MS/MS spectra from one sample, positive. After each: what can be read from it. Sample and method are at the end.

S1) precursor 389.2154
121.097	5
149.094	14	C10H13O+
163.148	5	C12H19+
173.132	9	C13H17+
191.142	26	C13H19O+
207.136	8	C13H19O2+
209.152	100	C13H21O2+
210.159	6
227.162	19	C13H23O3+
387.198	6
Annotation: Likely formula C19H32O8 ([M+H]+, ion C19H33O8+). (p = 0.95). Retention time: 125 s.

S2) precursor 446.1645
134.059	64	C8H8NO+
152.069	100	C8H10NO2+
153.074	10
Annotation: Likely formula C19H27NO11 ([M+H]+, ion C19H28NO11+). (p = 0.97). Retention time: 129 s.
Possible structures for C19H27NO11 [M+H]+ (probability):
Lucuminamide, NC(=O)C(OC1OC(COC2OCC(O)C(O)C2O)C(O)C(O)C1O)c1ccccc1 (7%)
CNc1ccccc1C(=O)OC1OC(COC2OCC(O)C(O)C2O)C(O)C(O)C1O (in silico) (5%)
CNc1ccccc1C(=O)OC1OC(COC2OCC(O)(CO)C2O)C(O)C(O)C1O (in silico) (3%)
something else (85%)

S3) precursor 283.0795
109.029	9	C6H5O2+
121.027	100	C7H5O2+
122.032	10
127.040	6
139.038	21	C7H7O3+
145.050	7	C6H9O4+
265.066	25	C13H13O6+
283.077	22	precursor
Annotation: Composition C13H15O7+; not identified further. (p = 1.00). Retention time: 131 s.

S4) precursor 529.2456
181.086	10	C7H14FO4+
184.089	25
194.096	24
320.121	19
467.249	30	C31H32FN2O+
485.258	88	C31H34FN2O2+
486.263	24
511.239	23	C32H32FN2O3+
512.238	10
529.248	100	precursor
Annotation: Formula only (level 4): C32H33FN2O4, [M+H]+. Retention time: 137 s.

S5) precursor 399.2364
109.100	12	C8H13+
119.086	11	C9H11+
135.116	17	C10H15+
145.099	12	C11H13+
159.117	19
161.132	30	C12H17+
191.179	11	C14H23+
201.161	58	C15H21+
219.173	100	C15H23O+
220.176	19
Annotation: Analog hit: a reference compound | CC1=C(CCC(C)OC2OC(CO)C(O)C(O)C2O)C(C)(C)CC(=O)C1 | [M+H]+ | delta +26.0157 | +C2H2. Ion C21H35O7+, neutral C21H34O7. The formula is firmer than the structure. Retention time: 147 s.

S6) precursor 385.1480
121.027	41	C7H5O2+
139.041	6
205.081	6
223.095	100	C12H15O4+
224.099	13
241.109	5
367.135	17	C18H23O8+
368.145	5
385.147	45	precursor
Annotation: Composition C18H25O9+; not identified further. (p = 0.99). Retention time: 151 s.

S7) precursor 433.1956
121.064	13	C8H9O+
134.059	100	C8H8NO+
135.062	11
138.088	7
231.140	5
254.104	4
278.106	6
296.110	28	C14H18NO6+
433.195	55	precursor
Annotation: Likely formula C22H28N2O7 ([M+H]+, ion C22H29N2O7+). (p = 0.92). Retention time: 154 s.
Possible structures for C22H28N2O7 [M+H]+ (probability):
CNc1ccccc1C(=O)OCC1OC(Oc2ccc(CCN)cc2)C(O)C(O)C1O (in silico) (19%)
something else (81%)

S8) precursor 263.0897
135.044	3	C8H7O2+
175.037	16	C10H7O3+
187.039	7	C11H7O3+
191.034	15	C10H7O4+
203.068	57	C12H11O3+
204.071	5
245.078	7	C14H13O4+
263.090	100	precursor
Annotation: Likely formula C14H14O5 ([M+H]+, ion C14H15O5+). Likely class: Coumarins and derivatives. (p = 0.98). Retention time: 161 s.
Possible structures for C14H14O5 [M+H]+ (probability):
Khellactone, CC1(C)Oc2ccc3ccc(=O)oc3c2C(O)C1O (30%)
CC1(C)Oc2c(ccc3ccc(=O)oc23)C(O)C1O (13%)
CC1(C)Oc2cc3oc(=O)ccc3cc2C(O)C1O (6%)
CC1(C)Oc2ccc3c(=O)ccoc3c2C(O)C1O (5%)
something else (46%)

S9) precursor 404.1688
105.032	26	C7H5O+
224.106	100	C15H14NO+
225.109	15
242.117	61	C15H16NO2+
243.120	7
Annotation: Likely formula C21H25NO7 ([M+H]+, ion C21H26NO7+). (p = 0.94). Retention time: 163 s.
Possible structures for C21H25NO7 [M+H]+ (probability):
O=C(NCC(OC1OC(CO)C(O)C(O)C1O)c1ccccc1)c1ccccc1 (50%)
something else (50%)

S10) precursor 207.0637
119.049	9	C8H7O+
147.043	17	C9H7O2+
148.045	3
149.024	4
175.037	46	C10H7O3+
176.037	4
179.072	3
207.063	100	precursor
Annotation: [M+H-H2O]+ of C11H12O5: Sinapic acid, COc1cc(C=CC(=O)O)cc(OC)c1O, or an isomer much like it. (p = 0.97). Retention time: 167 s.
Possible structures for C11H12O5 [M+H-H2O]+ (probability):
Sinapic acid, COc1cc(C=CC(=O)O)cc(OC)c1O (41%)
something else (59%)

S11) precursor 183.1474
156.137	86	C9H18NO+
157.141	8
159.967	4
183.148	100	precursor
Annotation: Likely formula C10H18N2O ([M+H]+, ion C10H19N2O+). (p = 0.99). Retention time: 173 s.

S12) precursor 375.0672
119.049	6	C8H7O+
147.043	36	C9H7O2+
148.047	9
169.025	9	C9H6NaO2+
189.008	3
211.019	7	C7H8NaO6+
229.029	75	C7H10NaO7+
230.035	3
375.067	100	precursor
Annotation: Likely formula C16H16O9 ([M+Na]+, ion C16H16NaO9+). (p = 0.96). Retention time: 173 s.
Possible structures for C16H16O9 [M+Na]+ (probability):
COC(=O)C(CC(=O)O)C(OC(=O)C=Cc1ccc(O)cc1)C(=O)O (in silico) (10%)
COC(=O)CC(C(=O)O)C(OC(=O)C=Cc1ccc(O)cc1)C(=O)O (9%)
something else (81%)

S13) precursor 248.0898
85.031	6
107.085	5	C8H11+
112.988	5
127.040	5
143.047	5	C10H7O+
159.030	5
189.052	83	C11H9O3+
190.058	13
231.064	100	C13H11O4+
232.069	13
Annotation: Composition C13H14NO4+; not identified further. (p = 0.99). Retention time: 178 s.

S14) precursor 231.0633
133.062	5
175.036	3	C10H7O3+
189.053	55	C11H9O3+
190.061	3
222.099	2
231.063	100	precursor
Annotation: Likely formula C13H10O4 ([M+H]+, ion C13H11O4+). (p = 0.90). Retention time: 178 s.
Possible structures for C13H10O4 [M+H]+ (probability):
7-hydroxy-6-(3-oxobut-1-en-1-yl)-2H-chromen-2-one, CC(=O)C=Cc1cc2ccc(=O)oc2cc1O (30%)
7-hydroxy-3-[(E)-3-oxobut-1-enyl]chromen-2-one, CC(=O)C=Cc1cc2ccc(O)cc2oc1=O (5%)
something else (65%)

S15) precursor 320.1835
142.062	21
181.088	65
196.110	30
212.109	26
214.122	100	C14H16NO+
230.118	24	C14H16NO2+
232.133	27	C14H18NO2+
284.163	29	C18H22NO2+
302.174	33	C18H24NO3+
320.183	62	precursor
Annotation: Likely formula C18H25NO4 ([M+H]+, ion C18H26NO4+). Likely class: Indoles and derivatives. (p = 0.96). Retention time: 189 s.

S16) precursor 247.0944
175.037	19	C10H7O3+
176.045	10
189.052	10	C11H9O3+
189.086	5
211.069	6
213.052	13	C13H9O3+
214.060	6
229.084	96	C14H13O3+
230.091	8
247.095	100	precursor
Annotation: Composition C14H15O4+; not identified further. Likely class: Coumarins and derivatives. (p = 1.00). Retention time: 191 s.

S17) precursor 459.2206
89.058	7	C4H9O2+
135.116	20	C10H15+
151.112	9	C10H15O+
151.149	7
193.154	10
211.168	100	C13H23O2+
212.174	11
318.086	8
366.099	7
459.220	14	precursor
Annotation: Likely formula C22H34O10 ([M+H]+, ion C22H35O10+). Likely class: Fatty Acyls. (p = 0.90). Retention time: 193 s.
Possible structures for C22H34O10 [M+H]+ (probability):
CC1=CC(=O)CC(C)(C)C1CCC(C)OC1OC(COC(=O)CC(=O)O)C(O)C(O)C1O (38%)
something else (62%)

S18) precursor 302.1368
174.049	6
218.043	36	C11H8NO4+
224.104	11	C15H14NO+
226.119	8	C15H16NO+
233.067	10
234.074	11	C12H12NO4+
256.131	7	C16H18NO2+
270.109	14	C16H16NO3+
273.086	12
302.136	100	precursor
Annotation: Likely formula C17H19NO4 ([M+H]+, ion C17H20NO4+). (p = 0.95). Retention time: 196 s.

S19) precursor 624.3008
423.213	42
441.227	38
451.213	31	C20H35O11+
469.221	85	C20H37O12+
487.229	100	C27H35O8+
488.238	31	C30H34NO5+
525.240	47	C30H37O8+
547.253	100	C29H39O10+
548.259	31
608.237	41
Annotation: Composition C31H46NO12+; not identified further. (p = 0.99). Retention time: 225 s.

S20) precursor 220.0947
130.063	3	C9H8N+
131.067	2
159.066	52
160.070	4
162.053	8	C9H8NO2+
176.068	4	C10H10NO2+
187.063	14
204.064	4	C11H10NO3+
205.071	13
220.095	100	precursor
Annotation: Composition C12H14NO3+; not identified further. (p = 1.00). Retention time: 230 s.

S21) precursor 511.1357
119.090	5
135.082	5
149.094	6
186.977	6
229.081	5	C12H14NaO3+
265.118	6
267.062	100
268.066	13
281.093	7
509.236	11
Annotation: Composition C28H24NaO8+; not identified further. Likely class: Coumarins and derivatives. This ion alone may not settle the call. (p = 0.93). Retention time: 232 s.

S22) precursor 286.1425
156.080	67	C11H10N+
168.079	7	C12H10N+
198.090	100	C13H12NO+
199.091	11
210.090	9	C14H12NO+
212.103	8
238.122	8	C16H16NO+
240.136	16	C16H18NO+
268.133	50	C17H18NO2+
269.136	8
Annotation: Likely formula C17H19NO3 ([M+H]+, ion C17H20NO3+). (p = 0.80). Retention time: 237 s.

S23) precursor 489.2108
161.058	48	C10H9O2+
175.076	7
205.049	9	C11H9O4+
369.166	10	C22H25O5+
383.183	7	C23H27O5+
409.201	8	C25H29O5+
427.209	15	C25H31O6+
445.223	14
471.204	14
489.210	100	precursor
Annotation: Likely formula C26H32O9 ([M+H]+, ion C26H33O9+). (p = 0.94). Retention time: 258 s.

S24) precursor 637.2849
161.055	5
371.182	10	C22H27O5+
397.193	8
415.210	39	C24H31O6+
416.217	9
439.212	6	C19H35O11+
457.223	12	C19H37O12+
475.231	100	C26H35O8+
476.231	24
637.292	9
Annotation: Likely formula C32H44O13 ([M+H]+, ion C32H45O13+). (p = 0.92). Retention time: 259 s.

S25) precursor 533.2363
161.059	27	C10H9O2+
367.196	12	C16H31O9+
369.205	19	C23H29O4+
411.214	20	C25H31O5+
413.197	21
431.206	11	C24H31O7+
455.207	17
473.216	10	C26H33O8+
515.224	23	C28H35O9+
533.237	100	precursor
Annotation: Likely formula C28H36O10 ([M+H]+, ion C28H37O10+). (p = 0.93). Retention time: 301 s.
Possible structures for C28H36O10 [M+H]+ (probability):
Nomilinic acid, CC(=O)OC(CC(=O)O)C1(C)C(C(C)(C)O)CC(=O)C2(C)C1CCC1(C)C(c3ccoc3)OC(=O)C3OC312 (22%)
CC(=O)OC(C)(C)C1C(=O)CC2(C)C(CCC3(C)C(c4ccoc4)OC(=O)C4OC432)C1(C)C(O)CC(=O)O (7%)
something else (71%)

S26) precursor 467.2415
205.100	22	C16H13+
261.162	28	C20H21+
359.236	77	C26H31O+
360.240	20
377.246	100	C26H33O2+
378.249	20
403.225	56	C27H31O3+
405.242	23	C27H33O3+
421.235	43	C27H33O4+
467.242	44	precursor
Annotation: Tentative composition C28H35O6+. (p = 0.55). Retention time: 339 s.

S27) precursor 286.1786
142.064	51	C10H8N+
143.053	5
156.079	15	C11H10N+
198.126	100	C14H16N+
199.128	13
200.100	6
226.121	21	C15H16NO+
268.167	29	C18H22NO+
269.170	6
286.181	15	precursor
Annotation: Likely formula C18H23NO2 ([M+H]+, ion C18H24NO2+). (p = 0.93). Retention time: 354 s.

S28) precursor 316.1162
149.057	10	C9H9O2+
201.244	2
258.077	7
272.090	7	C15H14NO4+
284.052	4
286.069	43	C15H12NO5+
287.075	8
301.090	5
302.101	2	C16H16NO5+
316.116	100	precursor
Annotation: Likely formula C17H17NO5 ([M+H]+, ion C17H18NO5+). Likely class: Quinolines and derivatives. (p = 0.96). Retention time: 361 s.

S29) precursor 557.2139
187.037	18	C11H7O3+
203.068	73	C12H11O3+
204.073	17
215.039	14
245.083	46
257.081	91	C15H13O4+
313.143	100	C19H21O4+
314.149	25
489.152	12	C28H25O8+
557.214	13	precursor
Annotation: Likely formula C33H32O8 ([M+H]+, ion C33H33O8+). (p = 0.94). Retention time: 485 s.
Possible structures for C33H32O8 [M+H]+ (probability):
C=CC(C)(C)c1c2c(c(OC3c4c(ccc5ccc(=O)oc45)OC(C)(C)C3O)c3ccc(=O)oc13)C=CC(C)(C)O2 (18%)
something else (82%)

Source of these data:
Sample origin: Citrus sinensis
Acquired on: maXis 4G
Preparation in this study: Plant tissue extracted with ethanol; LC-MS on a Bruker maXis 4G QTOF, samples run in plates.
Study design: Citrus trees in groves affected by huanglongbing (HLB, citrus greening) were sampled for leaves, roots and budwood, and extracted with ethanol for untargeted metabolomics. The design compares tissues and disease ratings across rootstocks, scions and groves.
Material: Leaf
Strain: Temple
Genotype: rootstock: Cleopatra Mandarin
Hlb disease rating: 3
Data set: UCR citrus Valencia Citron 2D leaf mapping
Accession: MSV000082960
